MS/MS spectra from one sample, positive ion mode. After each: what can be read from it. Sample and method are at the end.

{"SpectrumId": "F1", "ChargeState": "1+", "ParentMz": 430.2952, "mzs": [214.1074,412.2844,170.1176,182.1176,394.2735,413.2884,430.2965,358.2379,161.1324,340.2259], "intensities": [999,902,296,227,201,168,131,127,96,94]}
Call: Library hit: CCC(C)c1c(O)c(C(=O)C2C3C(C)CC(C)CC3C=CC2C2(C)OC2C)c(O)n1C; C26H39NO4; [M+H]+. Retention 5.3 min.
Peak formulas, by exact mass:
- m/z 161.1324 C12H17+
- m/z 170.1176 C9H16NO2+ (*c1c(O)c(C(C)CC)n(C)c1O)
- m/z 182.1176 C10H16NO2+
- m/z 214.1074 C10H16NO4+
- m/z 340.2259 C22H30NO2+
- m/z 358.2379 C22H32NO3+ (*C1C=CC2CC(C)CC(C)C2C1C(=O)c1c(O)c(C(C)CC)n(C)c1O)
- m/z 394.2735 C26H36NO2+
- m/z 412.2844 C26H38NO3+
- m/z 430.2965 precursor

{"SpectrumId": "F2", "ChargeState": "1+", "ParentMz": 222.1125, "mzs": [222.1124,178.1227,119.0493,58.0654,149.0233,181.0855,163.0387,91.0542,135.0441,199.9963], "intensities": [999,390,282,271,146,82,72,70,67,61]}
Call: Ion formula C12H16NO3+; adduct and structure open. Estimated probability 1.00. Retention 5.3 min.
Ranked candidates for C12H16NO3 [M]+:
- C[N+](C)(C)C(C(=O)O)C(=O)c1ccccc1 (in silico) (0.08)
- C[N+](C)(C)CC(=O)c1ccc(C(=O)O)cc1 (in silico) (0.07)
- something else (0.85)
Peak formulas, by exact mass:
- m/z 58.0654 C3H8N+
- m/z 91.0542 C7H7+
- m/z 119.0493 C8H7O+
- m/z 135.0441 C8H7O2+
- m/z 149.0233 C8H5O3+
- m/z 163.0387 C9H7O3+
- m/z 178.1227 C11H16NO+
- m/z 181.0855 C10H13O3+
- m/z 222.1124 precursor

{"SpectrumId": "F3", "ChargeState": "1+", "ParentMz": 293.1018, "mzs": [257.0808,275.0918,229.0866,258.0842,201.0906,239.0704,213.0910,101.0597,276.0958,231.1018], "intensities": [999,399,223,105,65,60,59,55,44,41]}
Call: Level 2: Altenuene | C15H16O6 | [M+H]+ | COc1cc(O)c2c(c1)C1=CC(O)C(O)CC1(C)OC2=O. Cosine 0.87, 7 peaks. Retention 5.3 min.
Peak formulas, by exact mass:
- m/z 213.0910 C14H13O2+
- m/z 229.0866 C14H13O3+
- m/z 231.1018 C14H15O3+
- m/z 239.0704 C15H11O3+
- m/z 257.0808 C15H13O4+
- m/z 275.0918 C15H15O5+

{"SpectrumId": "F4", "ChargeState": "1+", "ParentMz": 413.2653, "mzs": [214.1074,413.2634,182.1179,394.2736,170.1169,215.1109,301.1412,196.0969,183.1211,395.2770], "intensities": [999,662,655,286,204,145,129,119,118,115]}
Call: Unknown. Retention 5.3 min.

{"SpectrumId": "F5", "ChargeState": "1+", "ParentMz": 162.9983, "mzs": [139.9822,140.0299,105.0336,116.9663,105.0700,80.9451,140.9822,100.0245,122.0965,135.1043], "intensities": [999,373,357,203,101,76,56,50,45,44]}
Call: No annotation. Retention 5.4 min.

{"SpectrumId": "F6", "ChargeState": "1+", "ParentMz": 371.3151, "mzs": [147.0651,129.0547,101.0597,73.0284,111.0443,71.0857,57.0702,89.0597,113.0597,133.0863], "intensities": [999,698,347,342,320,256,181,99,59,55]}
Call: Tentative: Di(2-ethylhexyl) adipate (C22H42O4, [M+H]+), CCCCC(CC)COC(=O)CCCCC(=O)OCC(CC)CCCC, or a close isomer. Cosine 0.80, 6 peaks. Retention 5.4 min.
Peak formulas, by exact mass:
- m/z 57.0702 C4H9+
- m/z 71.0857 C5H11+
- m/z 101.0597 C5H9O2+
- m/z 111.0443 C6H7O2+
- m/z 129.0547 C6H9O3+
- m/z 147.0651 C6H11O4+

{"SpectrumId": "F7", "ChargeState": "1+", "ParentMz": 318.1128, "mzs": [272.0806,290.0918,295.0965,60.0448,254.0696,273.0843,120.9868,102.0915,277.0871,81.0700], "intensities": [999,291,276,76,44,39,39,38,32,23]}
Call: Unknown. Retention 5.4 min.

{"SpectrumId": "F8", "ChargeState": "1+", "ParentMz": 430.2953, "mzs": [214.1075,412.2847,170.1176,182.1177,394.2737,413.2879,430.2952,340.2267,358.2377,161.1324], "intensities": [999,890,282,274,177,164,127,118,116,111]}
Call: Level 2: C26H39NO4 | [M+H]+ | c1(O)c(C(=O)C2C3C(C)CC(C)CC3C=CC2C2(C)OC2C)c(O)c(C(C)CC)n1C. Retention 5.4 min.
Peak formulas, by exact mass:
- m/z 161.1324 C12H17+
- m/z 170.1176 C9H16NO2+ (*c1c(O)c(C(C)CC)n(C)c1O)
- m/z 182.1177 C10H16NO2+
- m/z 214.1075 C10H16NO4+
- m/z 340.2267 C22H30NO2+
- m/z 358.2377 C22H32NO3+ (*C1C=CC2CC(C)CC(C)C2C1C(=O)c1c(O)c(C(C)CC)n(C)c1O)
- m/z 394.2737 C26H36NO2+
- m/z 412.2847 C26H38NO3+
- m/z 430.2952 precursor

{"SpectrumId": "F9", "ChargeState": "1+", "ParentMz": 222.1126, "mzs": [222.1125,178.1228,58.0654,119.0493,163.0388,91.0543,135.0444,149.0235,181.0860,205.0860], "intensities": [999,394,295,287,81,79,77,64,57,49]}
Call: Ion formula C12H16NO3+; adduct and structure open. Estimated probability 0.99. Retention 5.5 min.
Peak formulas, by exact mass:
- m/z 58.0654 C3H8N+
- m/z 91.0543 C7H7+
- m/z 119.0493 C8H7O+
- m/z 135.0444 C8H7O2+
- m/z 149.0235 C8H5O3+
- m/z 163.0388 C9H7O3+
- m/z 178.1228 C11H16NO+
- m/z 181.0860 C10H13O3+
- m/z 205.0860 C12H13O3+
- m/z 222.1125 precursor

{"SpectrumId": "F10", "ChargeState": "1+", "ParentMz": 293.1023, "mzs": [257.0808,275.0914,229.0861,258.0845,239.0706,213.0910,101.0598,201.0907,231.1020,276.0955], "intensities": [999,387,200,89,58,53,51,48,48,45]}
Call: Putatively Altenuene (C15H16O6, [M+H]+): C1(O)C=C2c3cc(OC)cc(O)c3C(=O)OC2(C)CC1O. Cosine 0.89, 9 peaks. Retention 5.5 min.
Peak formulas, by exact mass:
- m/z 213.0910 C14H13O2+
- m/z 229.0861 C14H13O3+
- m/z 231.1020 C14H15O3+
- m/z 239.0706 C15H11O3+
- m/z 257.0808 C15H13O4+
- m/z 275.0914 C15H15O5+

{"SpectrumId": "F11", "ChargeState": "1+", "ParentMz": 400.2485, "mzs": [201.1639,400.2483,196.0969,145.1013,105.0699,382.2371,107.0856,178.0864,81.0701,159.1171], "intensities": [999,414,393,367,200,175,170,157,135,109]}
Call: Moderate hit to Altersetin, CC=CC=CC1C=CC2CC(C)CCC2C1(C)C(O)=C1C(=O)C(C(C)O)N=C1O; C24H33NO4 as [M+H]+. The formula is firmer than the structure. Alternative with the same formula: CC=CC=CC1C=CC2CC(C)CCC2C1(C)C(=O)c1c(O)[nH]c(C(C)O)c1O. Retention 5.5 min.
Peak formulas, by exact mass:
- m/z 81.0701 C6H9+
- m/z 105.0699 C8H9+
- m/z 107.0856 C8H11+
- m/z 145.1013 C11H13+
- m/z 159.1171 C12H15+
- m/z 178.0864 C10H12NO2+
- m/z 196.0969 C10H14NO3+
- m/z 201.1639 C15H21+
- m/z 382.2371 C24H32NO3+
- m/z 400.2483 precursor

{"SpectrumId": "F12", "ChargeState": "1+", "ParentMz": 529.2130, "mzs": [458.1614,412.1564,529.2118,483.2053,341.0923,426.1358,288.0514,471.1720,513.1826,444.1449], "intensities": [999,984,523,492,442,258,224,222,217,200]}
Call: Not annotated. Retention 5.6 min.

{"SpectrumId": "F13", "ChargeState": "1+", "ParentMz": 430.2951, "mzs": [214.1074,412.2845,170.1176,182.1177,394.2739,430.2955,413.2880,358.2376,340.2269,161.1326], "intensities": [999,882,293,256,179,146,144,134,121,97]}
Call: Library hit: CCC(C)c1c(O)c(C(=O)C2C3C(C)CC(C)CC3C=CC2C2(C)OC2C)c(O)n1C; C26H39NO4; [M+H]+. Stereochemistry is not determined. Retention 5.6 min.
Peak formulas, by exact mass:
- m/z 161.1326 C12H17+
- m/z 170.1176 C9H16NO2+ (*c1c(O)c(C(C)CC)n(C)c1O)
- m/z 182.1177 C10H16NO2+
- m/z 214.1074 C10H16NO4+
- m/z 340.2269 C22H30NO2+
- m/z 358.2376 C22H32NO3+ (*C1C=CC2CC(C)CC(C)C2C1C(=O)c1c(O)c(C(C)CC)n(C)c1O)
- m/z 394.2739 C26H36NO2+
- m/z 412.2845 C26H38NO3+
- m/z 430.2955 precursor

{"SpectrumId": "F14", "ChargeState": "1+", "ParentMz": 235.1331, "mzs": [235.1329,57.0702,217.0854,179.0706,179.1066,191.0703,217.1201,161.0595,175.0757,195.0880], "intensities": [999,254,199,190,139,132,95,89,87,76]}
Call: Ion formula C14H19O3+; adduct and structure open. Estimated probability 1.00. Retention 5.6 min.
Ranked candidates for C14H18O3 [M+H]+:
- Stiripentol, CC(C)(C)C(O)C=Cc1ccc2c(c1)OCO2 (0.14)
- something else (0.86)
Peak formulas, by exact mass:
- m/z 57.0702 C4H9+
- m/z 161.0595 C10H9O2+
- m/z 175.0757 C11H11O2+
- m/z 179.0706 C10H11O3+
- m/z 179.1066 C11H15O2+
- m/z 191.0703 C11H11O3+
- m/z 235.1329 precursor

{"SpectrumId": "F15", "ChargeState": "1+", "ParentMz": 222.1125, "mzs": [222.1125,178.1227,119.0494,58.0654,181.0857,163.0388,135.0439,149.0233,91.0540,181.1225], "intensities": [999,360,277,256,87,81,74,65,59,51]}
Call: Ion formula C12H16NO3+; adduct and structure open. Estimated probability 1.00. Retention 5.6 min.
Ranked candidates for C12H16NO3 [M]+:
- C[N+](C)(C)C(C(=O)O)C(=O)c1ccccc1 (in silico) (0.08)
- C[N+](C)(C)CC(=O)c1ccc(C(=O)O)cc1 (in silico) (0.07)
- something else (0.85)
Peak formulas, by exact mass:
- m/z 58.0654 C3H8N+
- m/z 91.0540 C7H7+
- m/z 119.0494 C8H7O+
- m/z 135.0439 C8H7O2+
- m/z 149.0233 C8H5O3+
- m/z 163.0388 C9H7O3+
- m/z 178.1227 C11H16NO+
- m/z 181.0857 C10H13O3+
- m/z 222.1125 precursor

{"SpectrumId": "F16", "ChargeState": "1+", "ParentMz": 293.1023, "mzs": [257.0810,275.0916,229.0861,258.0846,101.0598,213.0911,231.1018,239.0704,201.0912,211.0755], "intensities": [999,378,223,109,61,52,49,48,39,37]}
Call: Putatively Altenuene (C15H16O6, [M+H]+): CC12CC(O)C(O)C=C1c1cc(OC)cc(O)c1C(=O)O2 A positional isomer or stereoisomer could give the same spectrum. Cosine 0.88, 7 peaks. Retention 5.7 min.
Peak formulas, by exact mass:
- m/z 213.0911 C14H13O2+
- m/z 229.0861 C14H13O3+
- m/z 231.1018 C14H15O3+
- m/z 239.0704 C15H11O3+
- m/z 257.0810 C15H13O4+
- m/z 275.0916 C15H15O5+

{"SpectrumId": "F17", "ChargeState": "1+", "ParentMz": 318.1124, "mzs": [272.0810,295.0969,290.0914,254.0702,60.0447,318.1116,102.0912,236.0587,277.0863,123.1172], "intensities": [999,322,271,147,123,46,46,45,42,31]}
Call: Unknown. Retention 5.7 min.

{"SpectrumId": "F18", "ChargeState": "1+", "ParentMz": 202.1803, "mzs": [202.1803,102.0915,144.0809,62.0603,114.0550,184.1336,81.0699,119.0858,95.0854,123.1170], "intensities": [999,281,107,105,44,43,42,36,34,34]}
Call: Ion formula C11H24NO2+; adduct and structure open. Estimated probability 0.99. Retention 5.7 min.
Peak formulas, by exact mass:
- m/z 62.0603 C2H8NO+
- m/z 81.0699 C6H9+
- m/z 95.0854 C7H11+
- m/z 102.0915 C5H12NO+
- m/z 123.1170 C9H15+
- m/z 202.1803 precursor

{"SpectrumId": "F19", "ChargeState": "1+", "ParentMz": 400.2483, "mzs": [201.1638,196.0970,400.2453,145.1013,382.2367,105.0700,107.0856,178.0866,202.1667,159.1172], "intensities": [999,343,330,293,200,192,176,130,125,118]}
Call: [M+H]+ of C24H33NO4. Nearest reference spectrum Altersetin, CC=CC=CC1C=CC2CC(C)CCC2C1(C)C(O)=C1C(=O)C(C(C)O)N=C1O; the fit is partial, so an isomer is as likely. Alternative with the same formula: CC=CC=CC1C=CC2CC(C)CCC2C1(C)C(=O)c1c(O)[nH]c(C(C)O)c1O. Retention 5.7 min.
Peak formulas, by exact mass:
- m/z 105.0700 C8H9+
- m/z 107.0856 C8H11+
- m/z 145.1013 C11H13+
- m/z 159.1172 C12H15+
- m/z 178.0866 C10H12NO2+
- m/z 196.0970 C10H14NO3+
- m/z 201.1638 C15H21+
- m/z 382.2367 C24H32NO3+
- m/z 400.2453 precursor

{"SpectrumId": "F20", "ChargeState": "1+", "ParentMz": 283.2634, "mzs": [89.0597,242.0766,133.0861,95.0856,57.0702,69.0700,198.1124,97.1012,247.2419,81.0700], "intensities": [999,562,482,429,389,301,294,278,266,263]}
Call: Ion formula C18H35O2+; adduct and structure open. Estimated probability 1.00. Retention 5.7 min.
Peak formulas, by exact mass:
- m/z 57.0702 C4H9+
- m/z 69.0700 C5H9+
- m/z 81.0700 C6H9+
- m/z 95.0856 C7H11+
- m/z 97.1012 C7H13+
- m/z 247.2419 C18H31+

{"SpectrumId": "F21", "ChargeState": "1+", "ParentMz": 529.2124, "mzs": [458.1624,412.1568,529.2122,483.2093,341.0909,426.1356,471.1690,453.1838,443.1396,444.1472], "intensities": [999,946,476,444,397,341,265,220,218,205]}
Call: Unknown. Retention 5.8 min.

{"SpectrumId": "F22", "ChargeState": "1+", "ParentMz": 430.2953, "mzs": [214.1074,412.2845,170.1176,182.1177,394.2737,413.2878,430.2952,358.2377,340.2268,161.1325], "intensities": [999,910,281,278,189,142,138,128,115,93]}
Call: Level 2: C26H39NO4 | [M+H]+ | CCC(C)c1c(O)c(C(=O)C2C3C(C)CC(C)CC3C=CC2C2(C)OC2C)c(O)n1C Stereochemistry is not determined. Retention 5.8 min.
Peak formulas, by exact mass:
- m/z 161.1325 C12H17+
- m/z 170.1176 C9H16NO2+ (*c1c(O)c(C(C)CC)n(C)c1O)
- m/z 182.1177 C10H16NO2+
- m/z 214.1074 C10H16NO4+
- m/z 340.2268 C22H30NO2+
- m/z 358.2377 C22H32NO3+ (*C1C=CC2CC(C)CC(C)C2C1C(=O)c1c(O)c(C(C)CC)n(C)c1O)
- m/z 394.2737 C26H36NO2+
- m/z 412.2845 C26H38NO3+
- m/z 430.2952 precursor

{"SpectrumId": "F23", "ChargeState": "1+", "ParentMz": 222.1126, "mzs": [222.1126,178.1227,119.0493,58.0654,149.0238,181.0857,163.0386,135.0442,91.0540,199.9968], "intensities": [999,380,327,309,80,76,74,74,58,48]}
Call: Ion formula C12H16NO3+; adduct and structure open. Estimated probability 1.00. Retention 5.8 min.
Peak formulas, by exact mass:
- m/z 58.0654 C3H8N+
- m/z 91.0540 C7H7+
- m/z 119.0493 C8H7O+
- m/z 135.0442 C8H7O2+
- m/z 149.0238 C8H5O3+
- m/z 163.0386 C9H7O3+
- m/z 178.1227 C11H16NO+
- m/z 181.0857 C10H13O3+
- m/z 222.1126 precursor

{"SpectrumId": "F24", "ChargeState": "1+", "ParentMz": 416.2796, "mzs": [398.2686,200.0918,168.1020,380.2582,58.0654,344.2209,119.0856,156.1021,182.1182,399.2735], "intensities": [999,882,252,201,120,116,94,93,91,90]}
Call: Ion C25H38NO4+, likely [M+H]+ of C25H37NO4; structure open. Estimated probability 0.95. Retention 5.8 min.
Ranked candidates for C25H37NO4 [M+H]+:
- CC1CC(C)C2C(C=CC(C3(C)OC3C)C2C(=O)C2=C(O)C(C(C)C)N(C)C2=O)C1 (0.30)
- something else (0.70)
Peak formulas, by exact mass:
- m/z 58.0654 C3H8N+
- m/z 119.0856 C9H11+
- m/z 156.1021 C8H14NO2+
- m/z 168.1020 C9H14NO2+
- m/z 182.1182 C10H16NO2+
- m/z 200.0918 C9H14NO4+
- m/z 344.2209 C21H30NO3+
- m/z 380.2582 C25H34NO2+
- m/z 398.2686 C25H36NO3+

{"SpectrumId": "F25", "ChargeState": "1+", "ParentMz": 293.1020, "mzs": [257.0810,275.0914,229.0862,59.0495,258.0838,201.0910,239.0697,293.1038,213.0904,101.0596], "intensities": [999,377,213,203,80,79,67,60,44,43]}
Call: C15H16O6, [M+H]+: Altenuene or an isomer (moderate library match). COc1cc(O)c2c(c1)C1=CC(O)C(O)CC1(C)OC2=O. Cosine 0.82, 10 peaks. Retention 5.9 min.
Peak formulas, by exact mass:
- m/z 201.0910 C13H13O2+
- m/z 213.0904 C14H13O2+
- m/z 229.0862 C14H13O3+
- m/z 239.0697 C15H11O3+
- m/z 257.0810 C15H13O4+
- m/z 275.0914 C15H15O5+
- m/z 293.1038 precursor

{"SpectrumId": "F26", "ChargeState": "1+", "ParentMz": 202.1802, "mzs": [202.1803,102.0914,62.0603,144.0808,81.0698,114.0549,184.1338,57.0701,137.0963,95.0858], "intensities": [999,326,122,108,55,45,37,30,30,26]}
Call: Ion formula C11H24NO2+; adduct and structure open. Estimated probability 0.99. Retention 5.9 min.
Peak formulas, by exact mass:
- m/z 57.0701 C4H9+
- m/z 62.0603 C2H8NO+
- m/z 81.0698 C6H9+
- m/z 95.0858 C7H11+
- m/z 102.0914 C5H12NO+
- m/z 202.1803 precursor

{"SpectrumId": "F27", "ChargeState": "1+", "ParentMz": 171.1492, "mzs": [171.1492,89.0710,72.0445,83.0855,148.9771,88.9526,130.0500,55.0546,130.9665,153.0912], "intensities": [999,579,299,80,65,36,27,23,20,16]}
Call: Ion C9H19N2O+, likely [M+H]+ of C9H18N2O; structure open. Estimated probability 0.90. Retention 5.9 min.
Ranked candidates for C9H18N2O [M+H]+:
- 3-Cyclohexyl-1,1-dimethylurea, CN(C)C(=O)NC1CCCCC1 (0.37)
- something else (0.63)
Peak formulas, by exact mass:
- m/z 55.0546 C4H7+
- m/z 72.0445 C3H6NO+
- m/z 83.0855 C6H11+
- m/z 89.0710 C3H9N2O+
- m/z 171.1492 precursor

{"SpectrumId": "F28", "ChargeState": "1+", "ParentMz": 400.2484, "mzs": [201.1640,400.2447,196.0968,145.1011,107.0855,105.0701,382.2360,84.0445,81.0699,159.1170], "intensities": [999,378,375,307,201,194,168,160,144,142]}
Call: Tentative: Altersetin (C24H33NO4, [M+H]+), CC=CC=CC1C=CC2CC(C)CCC2C1(C)C(O)=C1C(=O)C(C(C)O)N=C1O, or a close isomer. The isomer CC=CC=CC1C=CC2CC(C)CCC2C1(C)C(=O)c1c(O)[nH]c(C(C)O)c1O fits about as well. Retention 5.9 min.
Peak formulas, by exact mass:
- m/z 81.0699 C6H9+
- m/z 84.0445 C4H6NO+
- m/z 105.0701 C8H9+
- m/z 107.0855 C8H11+
- m/z 145.1011 C11H13+
- m/z 159.1170 C12H15+
- m/z 196.0968 C10H14NO3+
- m/z 201.1640 C15H21+
- m/z 400.2447 precursor

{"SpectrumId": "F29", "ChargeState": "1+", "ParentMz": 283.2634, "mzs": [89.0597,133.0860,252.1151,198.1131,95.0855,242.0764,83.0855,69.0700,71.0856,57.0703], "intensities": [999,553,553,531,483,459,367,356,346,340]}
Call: Ion formula C18H35O2+; adduct and structure open. Estimated probability 1.00. Retention 5.9 min.
Peak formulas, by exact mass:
- m/z 57.0703 C4H9+
- m/z 69.0700 C5H9+
- m/z 71.0856 C5H11+
- m/z 83.0855 C6H11+
- m/z 95.0855 C7H11+

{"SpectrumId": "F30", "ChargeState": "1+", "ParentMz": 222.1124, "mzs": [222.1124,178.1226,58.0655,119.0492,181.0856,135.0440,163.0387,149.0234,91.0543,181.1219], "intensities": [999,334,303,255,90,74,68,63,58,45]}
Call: Ion formula C12H16NO3+; adduct and structure open. Estimated probability 0.99. Retention 6.0 min.
Peak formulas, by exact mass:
- m/z 58.0655 C3H8N+
- m/z 91.0543 C7H7+
- m/z 119.0492 C8H7O+
- m/z 135.0440 C8H7O2+
- m/z 149.0234 C8H5O3+
- m/z 163.0387 C9H7O3+
- m/z 178.1226 C11H16NO+
- m/z 181.0856 C10H13O3+
- m/z 222.1124 precursor

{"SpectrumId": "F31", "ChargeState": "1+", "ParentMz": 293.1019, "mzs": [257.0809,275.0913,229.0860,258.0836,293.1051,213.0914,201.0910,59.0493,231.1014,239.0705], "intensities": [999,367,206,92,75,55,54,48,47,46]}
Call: C15H16O6, seen as [M+H]+. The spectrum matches Altenuene, C12=CC(O)C(O)CC1(C)OC(=O)c1c(O)cc(OC)cc12 (MSI level 2). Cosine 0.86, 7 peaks. Retention 6.0 min.
Peak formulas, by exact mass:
- m/z 213.0914 C14H13O2+
- m/z 229.0860 C14H13O3+
- m/z 231.1014 C14H15O3+
- m/z 239.0705 C15H11O3+
- m/z 257.0809 C15H13O4+
- m/z 275.0913 C15H15O5+
- m/z 293.1051 precursor

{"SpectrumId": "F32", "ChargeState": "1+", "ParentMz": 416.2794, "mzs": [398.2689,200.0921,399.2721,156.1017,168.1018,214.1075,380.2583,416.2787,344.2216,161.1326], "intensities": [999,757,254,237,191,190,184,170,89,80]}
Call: Ion C25H38NO4+, likely [M+H]+ of C25H37NO4; structure open. Estimated probability 0.96. Retention 6.0 min.
Ranked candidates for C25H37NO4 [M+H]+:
- CC1CC(C)C2C(C=CC(C3(C)OC3C)C2C(=O)C2=C(O)C(C(C)C)N(C)C2=O)C1 (0.30)
- something else (0.70)
Peak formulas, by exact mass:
- m/z 156.1017 C8H14NO2+
- m/z 161.1326 C12H17+
- m/z 168.1018 C9H14NO2+
- m/z 200.0921 C9H14NO4+
- m/z 214.1075 C10H16NO4+
- m/z 344.2216 C21H30NO3+
- m/z 380.2583 C25H34NO2+
- m/z 398.2689 C25H36NO3+
- m/z 416.2787 precursor

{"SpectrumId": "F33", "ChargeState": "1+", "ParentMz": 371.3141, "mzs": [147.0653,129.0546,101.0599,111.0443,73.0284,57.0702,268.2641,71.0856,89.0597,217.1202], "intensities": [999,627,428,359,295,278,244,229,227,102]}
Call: C22H42O4, [M+H]+: Di(2-ethylhexyl) adipate or an isomer (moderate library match). C(CCC(=O)OCC(CC)CCCC)CC(=O)OCC(CC)CCCC. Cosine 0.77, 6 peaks. Retention 6.0 min.
Peak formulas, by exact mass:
- m/z 57.0702 C4H9+
- m/z 71.0856 C5H11+
- m/z 101.0599 C5H9O2+
- m/z 111.0443 C6H7O2+
- m/z 129.0546 C6H9O3+
- m/z 147.0653 C6H11O4+

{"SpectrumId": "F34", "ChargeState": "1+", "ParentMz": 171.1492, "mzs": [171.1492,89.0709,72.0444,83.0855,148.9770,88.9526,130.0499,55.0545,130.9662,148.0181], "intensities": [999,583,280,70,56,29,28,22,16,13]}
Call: Ion C9H19N2O+, likely [M+H]+ of C9H18N2O; structure open. Estimated probability 0.91. Retention 6.1 min.
Ranked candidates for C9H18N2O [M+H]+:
- 3-Cyclohexyl-1,1-dimethylurea, CN(C)C(=O)NC1CCCCC1 (0.37)
- something else (0.63)
Peak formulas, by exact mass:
- m/z 72.0444 C3H6NO+
- m/z 83.0855 C6H11+
- m/z 89.0709 C3H9N2O+
- m/z 171.1492 precursor

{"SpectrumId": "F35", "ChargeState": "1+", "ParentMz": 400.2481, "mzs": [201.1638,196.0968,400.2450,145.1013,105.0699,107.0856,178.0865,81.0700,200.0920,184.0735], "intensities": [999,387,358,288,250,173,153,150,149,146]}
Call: [M+H]+ of C24H33NO4. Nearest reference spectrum Altersetin, CC=CC=CC1C=CC2CC(C)CCC2C1(C)C(O)=C1C(=O)C(C(C)O)N=C1O; the fit is partial, so an isomer is as likely. The isomer CC=CC=CC1C=CC2CC(C)CCC2C1(C)C(=O)c1c(O)[nH]c(C(C)O)c1O fits about as well. Retention 6.1 min.
Peak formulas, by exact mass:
- m/z 81.0700 C6H9+
- m/z 105.0699 C8H9+
- m/z 107.0856 C8H11+
- m/z 145.1013 C11H13+
- m/z 178.0865 C10H12NO2+
- m/z 196.0968 C10H14NO3+
- m/z 201.1638 C15H21+
- m/z 400.2450 precursor

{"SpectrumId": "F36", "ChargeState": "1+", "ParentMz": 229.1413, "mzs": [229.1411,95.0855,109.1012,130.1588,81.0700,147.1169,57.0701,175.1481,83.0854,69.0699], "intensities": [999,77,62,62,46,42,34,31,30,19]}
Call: Ion formula C10H22NaO4+; adduct and structure open. May be an in-source fragment. Estimated probability 0.93. Retention 6.1 min.
Peak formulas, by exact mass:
- m/z 57.0701 C4H9+
- m/z 69.0699 C5H9+
- m/z 81.0700 C6H9+
- m/z 83.0854 C6H11+
- m/z 95.0855 C7H11+
- m/z 109.1012 C8H13+
- m/z 229.1411 precursor

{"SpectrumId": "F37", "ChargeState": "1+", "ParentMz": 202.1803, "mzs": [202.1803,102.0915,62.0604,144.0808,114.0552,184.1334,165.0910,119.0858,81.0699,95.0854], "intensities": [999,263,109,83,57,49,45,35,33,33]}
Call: Ion formula C11H24NO2+; adduct and structure open. Estimated probability 0.99. Retention 6.1 min.
Peak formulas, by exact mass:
- m/z 62.0604 C2H8NO+
- m/z 81.0699 C6H9+
- m/z 95.0854 C7H11+
- m/z 102.0915 C5H12NO+
- m/z 202.1803 precursor

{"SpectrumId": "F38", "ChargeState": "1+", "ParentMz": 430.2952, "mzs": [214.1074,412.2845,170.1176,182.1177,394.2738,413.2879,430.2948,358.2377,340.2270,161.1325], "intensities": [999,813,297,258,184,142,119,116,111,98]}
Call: Level 2: C26H39NO4 | [M+H]+ | CCC(C)c1c(O)c(C(=O)C2C3C(C)CC(C)CC3C=CC2C2(C)OC2C)c(O)n1C Isomers are not excluded. Retention 6.2 min.
Peak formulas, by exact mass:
- m/z 161.1325 C12H17+
- m/z 170.1176 C9H16NO2+ (*c1c(O)c(C(C)CC)n(C)c1O)
- m/z 182.1177 C10H16NO2+
- m/z 214.1074 C10H16NO4+
- m/z 340.2270 C22H30NO2+
- m/z 358.2377 C22H32NO3+ (*C1C=CC2CC(C)CC(C)C2C1C(=O)c1c(O)c(C(C)CC)n(C)c1O)
- m/z 394.2738 C26H36NO2+
- m/z 412.2845 C26H38NO3+
- m/z 430.2948 precursor

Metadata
Acquired on: Q Exactive
Run type: blank
Method: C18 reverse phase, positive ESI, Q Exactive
Title: Chemical and Genetic Fungal Diversity
Accession: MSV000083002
